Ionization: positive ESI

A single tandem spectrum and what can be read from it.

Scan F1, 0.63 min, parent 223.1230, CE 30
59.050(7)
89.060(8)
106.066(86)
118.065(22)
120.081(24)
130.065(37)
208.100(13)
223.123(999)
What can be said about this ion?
Likely formula C15H14N2 ([M+H]+, ion C15H15N2+). Estimated probability 0.96.
Fragment ions: 223.123 C15H15N2+ precursor; 208.100 C14H12N2+•; 130.065 C9H8N+; 120.081 C8H10N+; 118.065 C8H8N+; 106.066 C7H8N+
